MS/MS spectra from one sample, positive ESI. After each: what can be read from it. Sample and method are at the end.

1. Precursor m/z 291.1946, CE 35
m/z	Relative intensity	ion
291.1945	999	precursor
273.1842	799	C18H25O2+ loss of H2O
273.1570	311
273.1512	392
159.1161	282	C12H15+ loss of C6H12O3
157.1006	218	C12H13+ loss of C6H14O3
147.1162	242	C11H15+ loss of C7H12O3
147.0803	217	C10H11O+ loss of C8H16O2
145.1005	334	C11H13+ loss of C7H14O3
143.0850	250	C11H11+ loss of C7H16O3
135.0799	266	C9H11O+ loss of C9H16O2
133.1006	251	C10H13+ loss of C8H14O3
131.0849	495	C10H11+ loss of C8H16O3
123.0798	254	C8H11O+ loss of C10H16O2
119.0851	539	C9H11+ loss of C9H16O3
117.0692	239	C9H9+ loss of C9H18O3
109.0642	512	C7H9O+ loss of C11H18O2
107.0850	330	C8H11+ loss of C10H16O3
107.0486	304	C7H7O+ loss of C11H20O2
105.0693	583	C8H9+ loss of C10H18O3
95.0850	610	C7H11+ loss of C11H16O3
95.0486	367	C6H7O+ loss of C12H20O2
93.0694	648	C7H9+ loss of C11H18O3
91.0538	677	C7H7+
81.0695	959	C6H9+
79.0538	518	C6H7+
69.0695	321	C5H9+
67.0539	842	C5H7+
Annotation?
Composition C18H27O3+; not identified further. Confidence 1.00. Elutes at 2.6 min.

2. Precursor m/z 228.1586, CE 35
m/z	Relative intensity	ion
228.1588	163	precursor
211.1325	127	C12H19O3+ loss of NH3
210.1849	215
210.1485	231
193.1219	483	C12H17O2+ loss of H2O + NH3
182.1538	90
175.1114	388	C12H15O+ loss of 2 H2O + NH3
165.1270	292	C11H17O+ loss of CH5NO2
157.1009	252	C12H13+ loss of H9NO3
147.1165	999	C11H15+ loss of CH7NO3
133.1009	172	C10H13+ loss of C2H9NO3
131.0853	108	C10H11+ loss of C2H11NO3
129.0694	91	C10H9+ loss of C2H13NO3
121.1008	88	C9H13+ loss of C3H9NO3
119.0852	310	C9H11+ loss of C3H11NO3
109.0645	121	C7H9O+ loss of C5H13NO2
107.0852	98	C8H11+ loss of C4H11NO3
105.0695	310	C8H9+ loss of C4H13NO3
97.0645	185	C6H9O+ loss of C6H13NO2
95.0852	183	C7H11+ loss of C5H11NO3
93.0696	99	C7H9+ loss of C5H13NO3
91.0539	267	C7H7+ loss of C5H15NO3
81.0696	330	C6H9+ loss of C6H13NO3
79.0540	124	C6H7+ loss of C6H15NO3
69.0696	98	C5H9+ loss of C7H13NO3
67.0540	240	C5H7+ loss of C7H15NO3
57.0697	64
55.0541	192
Annotation?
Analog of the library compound (NC(CCCCCC(=O)O)CCCCC(=O)O); mass difference -18.0106, -H2O. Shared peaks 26, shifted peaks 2. That gives C12H22NO3+. Most simply water lost: an anhydro form, or an in-source dehydration ion of the same compound, position undetermined. Treat the relationship as a lead only. Elutes at 2.6 min.

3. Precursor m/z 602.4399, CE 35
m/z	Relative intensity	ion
586.4443	350
568.4331	98
504.3670	738	C30H50NO5+ loss of C6H10O
486.3566	999	C30H48NO4+ loss of C6H12O2
472.3405	37
468.3457	84	C30H46NO3+ loss of C6H14O3
460.3046	36
432.3462	561	C27H46NO3+ loss of C9H14O3
414.3358	549	C27H44NO2+ loss of C9H16O4
402.2991	35
388.2841	67
374.2682	44	C23H36NO3+
360.2525	991	C22H34NO3+
344.2575	50	C22H34NO2+
342.2418	67	C22H32NO2+
332.2573	429	C21H34NO2+
330.2418	90	C21H32NO2+
318.2417	73	C20H32NO2+
316.2259	47	C20H30NO2+
314.2468	76	C21H32NO+
309.2487	41
308.2444	40
304.2262	38
292.2260	130	C18H30NO2+
288.1947	46	C18H26NO2+
274.2156	39
260.1636	41	C16H22NO2+
151.1180	34
What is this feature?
Ion formula probably C36H60NO6+. This ion alone may not settle the call. Confidence 0.87. Elutes at 2.6 min.

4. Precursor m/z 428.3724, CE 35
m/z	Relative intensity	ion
428.3724	999	precursor
410.3253	52
368.3518	54
364.2839	131
298.2368	26	C17H32NO3+ loss of C8H18O
272.1847	63	C14H26NO4+ loss of C11H24
242.2104	44	C14H28NO2+ loss of C11H22O2
224.1998	31	C14H26NO+
211.1321	24	C12H19O3+
166.0526	93
146.1169	330	C7H16NO2+
144.1374	24	C8H18NO+
142.1220	168	C8H16NO+
139.1111	26	C9H15O+
130.1222	32	C7H16NO+
128.1427	41	C8H18N+
107.0851	33	C8H11+
100.1115	46	C6H14N+
97.1006	36	C7H13+
95.0851	35	C7H11+
91.0537	28	C7H7+
86.0960	579	C5H12N+
83.0851	52	C6H11+
81.0695	42	C6H9+
74.0232	30	C2H4NO2+
71.0851	32	C5H11+
69.0695	44	C5H9+
67.0539	34	C5H7+
Annotation?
Composition C25H50NO4+; not identified further. Likely class: Carboxylic acids and derivatives. Confidence 0.92. Elutes at 2.6 min.

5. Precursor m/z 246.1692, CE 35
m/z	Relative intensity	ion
229.1426	253	C12H21O4+ loss of NH3
228.1586	233	C12H22NO3+ loss of H2O
211.1321	211	C12H19O3+ loss of H2O + NH3
210.1482	416	C12H20NO2+ loss of 2 H2O
193.1216	636	C12H17O2+ loss of 2 H2O + NH3
192.1374	81	C12H18NO+ loss of 3 H2O
182.1534	209	C11H20NO+ loss of CH2O2 + H2O
175.1111	384	C12H15O+ loss of H9NO3
165.1269	380	C11H17O+ loss of CH7NO3
157.1006	287	C12H13+ loss of H11NO4
147.1162	999	C11H15+ loss of CH9NO4
133.1007	144	C10H13+ loss of C2H11NO4
131.0848	98	C10H11+ loss of C2H13NO4
123.1163	179	C9H15+ loss of C3H9NO4
121.1007	108	C9H13+ loss of C3H11NO4
119.0850	374	C9H11+ loss of C3H13NO4
109.0644	106	C7H9O+ loss of C5H15NO3
107.0852	82	C8H11+ loss of C4H13NO4
105.0694	290	C8H9+ loss of C4H15NO4
97.0644	163	C6H9O+ loss of C6H15NO3
95.0850	111	C7H11+ loss of C5H13NO4
93.0693	124	C7H9+ loss of C5H15NO4
91.0538	285	C7H7+ loss of C5H17NO4
81.0695	496	C6H9+ loss of C6H15NO4
79.0539	98	C6H7+ loss of C6H17NO4
69.0695	99	C5H9+ loss of C7H15NO4
67.0539	227	C5H7+ loss of C7H17NO4
55.0540	93	C4H7+ loss of C8H17NO4
What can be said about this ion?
Composition C12H24NO4+; not identified further. Likely class: Fatty Acyls. Confidence 1.00. Elutes at 2.6 min.

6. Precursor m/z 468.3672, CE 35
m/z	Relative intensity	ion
468.3666	999	precursor
450.3558	8	C27H48NO4+ loss of H2O
354.2632	10	C20H36NO4+ loss of C7H14O
340.2476	11	C19H34NO4+ loss of C8H16O
326.2314	41	C18H32NO4+ loss of C9H18O
312.2156	17	C17H30NO4+ loss of C10H20O
296.2572	55	C18H34NO2+ loss of C9H16O3
282.2417	102	C17H32NO2+ loss of C10H18O3
268.2260	15	C16H30NO2+
264.2312	7	C17H30NO+
254.2105	9	C15H28NO2+
200.1637	7	C11H22NO2+
172.1325	111	C9H18NO2+
158.1169	9	C8H16NO2+
156.0801	10	C11H10N+
154.1220	97	C9H16NO+
142.1584	82	C9H20N+
140.1064	8	C8H14NO+
137.0956	10	C9H13O+
128.1428	154	C8H18N+
114.1272	23	C7H16N+
109.1007	28	C8H13+
100.1116	10	C6H14N+
95.0851	14	C7H11+
83.0851	10	C6H11+
81.0695	7	C6H9+
69.0695	23	C5H9+
67.0539	11	C5H7+
What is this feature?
Ion formula probably C27H50NO5+. Confidence 0.81. Elutes at 2.6 min.

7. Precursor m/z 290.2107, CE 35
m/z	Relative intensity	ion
274.1796	501	C17H24NO2+ loss of CH4
242.7604	122
222.1483	374	C13H20NO2+ loss of C5H8
204.1377	999	C13H18NO+ loss of C5H10O
176.1424	434	C12H18N+ loss of C6H10O2
147.8652	116
134.0036	130
119.1137	133
What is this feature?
Composition C18H28NO2+; not identified further. Confidence 0.92. Elutes at 2.7 min.

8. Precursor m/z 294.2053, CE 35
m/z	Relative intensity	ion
294.2052	999	precursor
276.1946	481	C17H26NO2+ loss of H2O
276.1582	13
258.1839	31	C17H24NO+ loss of 2 H2O
248.1998	98	C16H26NO+ loss of CH2O2
248.1638	10
192.1371	25	C12H18NO+ loss of C5H10O2
179.1293	36
178.1217	16
165.1137	41
157.0490	10
150.0906	14
137.0826	13
136.0801	10
136.0746	34	C8H10NO+ loss of C9H18O2
123.0669	16
122.0591	56	C7H8NO+ loss of C10H20O2
93.0694	11
Identity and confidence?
C17H28NO3+; most likely C17H27NO3 as [M+H]+. No structure assigned. Confidence 0.98. Elutes at 2.7 min.

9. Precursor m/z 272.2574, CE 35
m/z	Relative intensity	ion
272.2572	999	precursor
237.2202	171	C16H29O+ loss of H2O + NH3
219.2097	254	C16H27+ loss of 2 H2O + NH3
181.1577	56
163.1473	110
153.1266	83
149.1317	183	C11H17+ loss of C5H17NO2
139.1111	70	C9H15O+ loss of C7H19NO
135.1161	186	C10H15+ loss of C6H19NO2
125.0954	66	C8H13O+ loss of C8H21NO
123.1161	64	C9H15+ loss of C7H19NO2
121.1005	189	C9H13+ loss of C7H21NO2
115.0747	54	C6H11O2+ loss of C10H23N
111.0798	104	C7H11O+ loss of C9H23NO
109.1005	88	C8H13+ loss of C8H21NO2
107.0849	145	C8H11+ loss of C8H23NO2
97.1006	231	C7H13+ loss of C9H21NO2
97.0642	112	C6H9O+ loss of C10H25NO
95.0850	212	C7H11+ loss of C9H23NO2
93.0693	156	C7H9+ loss of C9H25NO2
85.1006	100	C6H13+ loss of C10H21NO2
83.0850	355	C6H11+ loss of C10H23NO2
81.0694	237	C6H9+ loss of C10H25NO2
79.0538	83	C6H7+ loss of C10H27NO2
71.0851	202	C5H11+
69.0694	436	C5H9+
67.0538	111	C5H7+
57.0695	388	C4H9+
Best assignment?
Composition C16H34NO2+; not identified further. Likely class: Fatty Acyls. Confidence 1.00. Elutes at 2.7 min.

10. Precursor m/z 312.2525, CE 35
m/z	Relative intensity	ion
296.2577	49
172.1325	117	C9H18NO2+ loss of C9H16O
158.1169	999	C8H16NO2+ loss of C10H18O
154.1219	70	C9H16NO+ loss of C9H18O2
142.1584	92	C9H20N+ loss of C9H14O3
140.1063	426	C8H14NO+ loss of C10H20O2
128.1427	239	C8H18N+ loss of C10H16O3
123.0798	40	C8H11O+ loss of C10H23NO2
122.0958	35
114.1271	24
112.1115	38
109.1006	26
100.1115	26
97.1006	125	C7H13+
95.0850	230	C7H11+
81.0694	36
69.0694	51	C5H9+
67.0538	25
Which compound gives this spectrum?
Composition C18H34NO3+; not identified further. Confidence 0.99. Elutes at 2.8 min.

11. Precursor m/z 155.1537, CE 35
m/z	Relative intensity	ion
155.1536	999	precursor
139.1225	130	C8H15N2+ loss of CH4
99.0911	139	C5H11N2+ loss of C4H8
73.0756	556	C3H9N2+ loss of C6H10
57.9309	141
55.0540	268	C4H7+ loss of C5H12N2
Identity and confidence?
Composition C9H19N2+; not identified further. Confidence 0.97. Elutes at 2.8 min.
Candidates for C9H18N2 [M+H]+, with the chance of each: 14% N-ethyl-N-[(E)-2-methylidenebutylideneamino]ethanamine, C=C(C=NN(CC)CC)CC; 6% N-cyclohexyl-N-methylethanimidamide, CC(=N)N(C)C1CCCCC1; 80% not listed

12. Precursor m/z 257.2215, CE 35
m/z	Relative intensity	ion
257.2213	999	precursor
239.2106	24	C14H27N2O+ loss of H2O
197.1638	5	C11H21N2O+ loss of C3H8O
187.1433	30	C9H19N2O2+ loss of C5H10
170.1167	45	C9H16NO2+ loss of C5H13N
169.1326	13	C9H17N2O+ loss of C5H12O
152.1062	19
138.1270	5	C9H16N+ loss of C5H13NO2
124.1114	76	C8H14N+ loss of C6H15NO2
116.0698	17	C5H10NO2+ loss of C9H19N
107.0848	17	C8H11+ loss of C6H18N2O2
88.1115	27	C5H14N+ loss of C9H15NO2
82.0646	11	C5H8N+ loss of C9H21NO2
81.0694	11	C6H9+ loss of C8H20N2O2
79.0537	21	C6H7+ loss of C8H22N2O2
71.0851	28	C5H11+ loss of C9H18N2O2
70.0647	16	C4H8N+ loss of C10H21NO2
67.0537	6	C5H7+ loss of C9H22N2O2
Annotation?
C14H29N2O2+; most likely C14H28N2O2 as [M+H]+. No structure assigned. Confidence 0.74. Elutes at 2.8 min.

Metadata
Organism or sample type: Homo sapiens
Acquired on: Obitrap ID-X Tribrid
Decomposition stage: Skeletonised
Time: 872 days post-mortem
Clinical group: deceased body donor
Method: HILIC, positive ESI, metabolomics
Material: tibial bone
Dataset: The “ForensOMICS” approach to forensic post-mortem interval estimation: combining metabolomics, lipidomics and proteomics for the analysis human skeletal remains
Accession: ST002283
